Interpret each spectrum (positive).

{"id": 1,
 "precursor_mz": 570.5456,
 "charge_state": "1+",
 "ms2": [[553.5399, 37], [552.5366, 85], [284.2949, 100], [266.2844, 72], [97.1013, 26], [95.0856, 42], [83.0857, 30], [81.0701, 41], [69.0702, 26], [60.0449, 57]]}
Likely formula C35H71NO4 ([M+H]+, ion C35H72NO4+). Class: Sphingolipids. Retention time: 8.2 min.
Peak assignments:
552.5366 C35H70NO3+ (H2O lost)
284.2949 C18H38NO+
266.2844 C18H36N+
97.1013 C7H13+
95.0856 C7H11+
83.0857 C6H11+
81.0701 C6H9+
69.0702 C5H9+
60.0449 C2H6NO+

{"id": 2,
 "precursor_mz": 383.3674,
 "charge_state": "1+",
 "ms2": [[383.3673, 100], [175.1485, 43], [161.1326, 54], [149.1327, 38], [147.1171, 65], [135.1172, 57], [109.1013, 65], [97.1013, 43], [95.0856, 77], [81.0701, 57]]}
The ion is C28H47+. Class: Steroids and steroid derivatives. Retention time: 8.1 min.
Peak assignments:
383.3673 precursor
175.1485 C13H19+
161.1326 C12H17+
149.1327 C11H17+
147.1171 C11H15+
135.1172 C10H15+
109.1013 C8H13+
97.1013 C7H13+
95.0856 C7H11+
81.0701 C6H9+

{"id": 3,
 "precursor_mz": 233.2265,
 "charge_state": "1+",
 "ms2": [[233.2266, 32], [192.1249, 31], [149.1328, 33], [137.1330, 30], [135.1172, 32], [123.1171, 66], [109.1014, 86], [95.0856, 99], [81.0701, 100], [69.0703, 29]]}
The ion is C17H29+. Retention time: 8.2 min.
Peak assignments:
233.2266 precursor
149.1328 C11H17+ (C6H12 lost)
137.1330 C10H17+ (C7H12 lost)
135.1172 C10H15+ (C7H14 lost)
123.1171 C9H15+ (C8H14 lost)
109.1014 C8H13+ (C9H16 lost)
95.0856 C7H11+ (C10H18 lost)
81.0701 C6H9+ (C11H20 lost)
69.0703 C5H9+ (C12H20 lost)
Structure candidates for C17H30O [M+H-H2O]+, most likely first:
heptadeca-7,9,12-trien-6-ol, CCCCC=CCC=CC=CC(O)CCCCC 0.11
C=CCCCCCC(O)C=CC=CCCCCC (in silico) 0.04
not listed 0.85

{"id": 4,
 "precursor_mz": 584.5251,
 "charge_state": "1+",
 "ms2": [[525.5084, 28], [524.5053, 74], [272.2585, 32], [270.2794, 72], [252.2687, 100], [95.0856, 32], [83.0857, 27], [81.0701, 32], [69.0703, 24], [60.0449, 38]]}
Likely formula C35H69NO5 ([M+H]+, ion C35H70NO5+). Retention time: 8.3 min.
Peak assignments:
524.5053 C33H66NO3+ (C2H4O2 lost)
272.2585 C16H34NO2+
270.2794 C17H36NO+
252.2687 C17H34N+
95.0856 C7H11+
83.0857 C6H11+
81.0701 C6H9+
69.0703 C5H9+
60.0449 C2H6NO+

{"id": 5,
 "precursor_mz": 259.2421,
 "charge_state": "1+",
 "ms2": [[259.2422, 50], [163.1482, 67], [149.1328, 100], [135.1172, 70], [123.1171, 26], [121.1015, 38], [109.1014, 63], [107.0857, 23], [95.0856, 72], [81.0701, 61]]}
The ion is C19H31+. Retention time: 8.2 min.
Peak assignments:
259.2422 precursor
163.1482 C12H19+ (C7H12 lost)
149.1328 C11H17+ (C8H14 lost)
135.1172 C10H15+ (C9H16 lost)
123.1171 C9H15+ (C10H16 lost)
121.1015 C9H13+ (C10H18 lost)
109.1014 C8H13+ (C11H18 lost)
107.0857 C8H11+ (C11H20 lost)
95.0856 C7H11+ (C12H20 lost)
81.0701 C6H9+ (C13H22 lost)

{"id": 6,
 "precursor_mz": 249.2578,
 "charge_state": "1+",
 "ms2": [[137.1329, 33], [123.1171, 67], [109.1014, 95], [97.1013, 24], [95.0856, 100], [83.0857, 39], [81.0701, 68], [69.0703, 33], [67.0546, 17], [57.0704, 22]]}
The ion is C18H33+. Retention time: 8.0 min.
Peak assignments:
137.1329 C10H17+ (C8H16 lost)
123.1171 C9H15+ (C9H18 lost)
109.1014 C8H13+ (C10H20 lost)
97.1013 C7H13+ (C11H20 lost)
95.0856 C7H11+ (C11H22 lost)
83.0857 C6H11+ (C12H22 lost)
81.0701 C6H9+ (C12H24 lost)
69.0703 C5H9+ (C13H24 lost)
67.0546 C5H7+ (C13H26 lost)
57.0704 C4H9+ (C14H24 lost)

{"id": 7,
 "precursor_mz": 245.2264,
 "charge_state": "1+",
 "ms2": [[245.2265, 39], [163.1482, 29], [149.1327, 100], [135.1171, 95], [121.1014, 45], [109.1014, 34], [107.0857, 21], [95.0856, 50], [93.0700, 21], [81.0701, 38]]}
The ion is C18H29+. Retention time: 8.2 min.
Peak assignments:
245.2265 precursor
163.1482 C12H19+ (C6H10 lost)
149.1327 C11H17+ (C7H12 lost)
135.1171 C10H15+ (C8H14 lost)
121.1014 C9H13+ (C9H16 lost)
109.1014 C8H13+ (C10H16 lost)
107.0857 C8H11+ (C10H18 lost)
95.0856 C7H11+ (C11H18 lost)
93.0700 C7H9+ (C11H20 lost)
81.0701 C6H9+ (C12H20 lost)

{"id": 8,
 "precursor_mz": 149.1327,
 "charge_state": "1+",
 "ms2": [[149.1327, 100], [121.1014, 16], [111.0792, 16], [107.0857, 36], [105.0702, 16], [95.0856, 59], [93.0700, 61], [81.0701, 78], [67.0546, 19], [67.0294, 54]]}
The ion is C11H17+. Retention time: 8.3 min.
Peak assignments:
149.1327 precursor
121.1014 C9H13+ (C2H4 lost)
107.0857 C8H11+ (C3H6 lost)
105.0702 C8H9+ (C3H8 lost)
95.0856 C7H11+ (C4H6 lost)
93.0700 C7H9+ (C4H8 lost)
81.0701 C6H9+ (C5H8 lost)
67.0546 C5H7+ (C6H10 lost)
Structure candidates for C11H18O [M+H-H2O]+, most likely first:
Nopol, CC1(C)C2CC=C(CCO)C1C2 0.28
not listed 0.72

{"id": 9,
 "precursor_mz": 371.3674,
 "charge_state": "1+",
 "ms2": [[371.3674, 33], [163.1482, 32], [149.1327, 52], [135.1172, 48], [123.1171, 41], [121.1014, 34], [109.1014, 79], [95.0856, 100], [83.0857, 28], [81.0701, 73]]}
The ion is C27H47+. Retention time: 8.3 min.
Peak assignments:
371.3674 precursor
163.1482 C12H19+
149.1327 C11H17+
135.1172 C10H15+
123.1171 C9H15+
121.1014 C9H13+
109.1014 C8H13+
95.0856 C7H11+
83.0857 C6H11+
81.0701 C6H9+

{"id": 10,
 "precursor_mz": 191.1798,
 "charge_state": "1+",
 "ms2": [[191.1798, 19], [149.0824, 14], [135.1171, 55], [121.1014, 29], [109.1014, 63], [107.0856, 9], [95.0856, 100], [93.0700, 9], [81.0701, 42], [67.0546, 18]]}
The ion is C14H23+. Retention time: 8.0 min.
Peak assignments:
191.1798 precursor
135.1171 C10H15+ (C4H8 lost)
121.1014 C9H13+ (C5H10 lost)
109.1014 C8H13+ (C6H10 lost)
107.0856 C8H11+ (C6H12 lost)
95.0856 C7H11+ (C7H12 lost)
93.0700 C7H9+ (C7H14 lost)
81.0701 C6H9+ (C8H14 lost)
67.0546 C5H7+ (C9H16 lost)

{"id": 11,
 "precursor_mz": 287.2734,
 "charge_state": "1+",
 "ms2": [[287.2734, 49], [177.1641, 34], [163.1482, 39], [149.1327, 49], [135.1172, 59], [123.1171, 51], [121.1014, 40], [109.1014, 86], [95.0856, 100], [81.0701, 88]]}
The ion is C21H35+. Retention time: 8.1 min.
Peak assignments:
287.2734 precursor
177.1641 C13H21+ (C8H14 lost)
163.1482 C12H19+ (C9H16 lost)
149.1327 C11H17+ (C10H18 lost)
135.1172 C10H15+ (C11H20 lost)
123.1171 C9H15+ (C12H20 lost)
121.1014 C9H13+ (C12H22 lost)
109.1014 C8H13+ (C13H22 lost)
95.0856 C7H11+ (C14H24 lost)
81.0701 C6H9+

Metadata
Source: Homo sapiens
Acquired on: Q Exactive
Preparation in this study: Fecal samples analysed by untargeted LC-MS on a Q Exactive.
Material: feces
Clinical group: inflammatory bowel disease
Project: IBD Stool Samples Metabolomics
Keywords: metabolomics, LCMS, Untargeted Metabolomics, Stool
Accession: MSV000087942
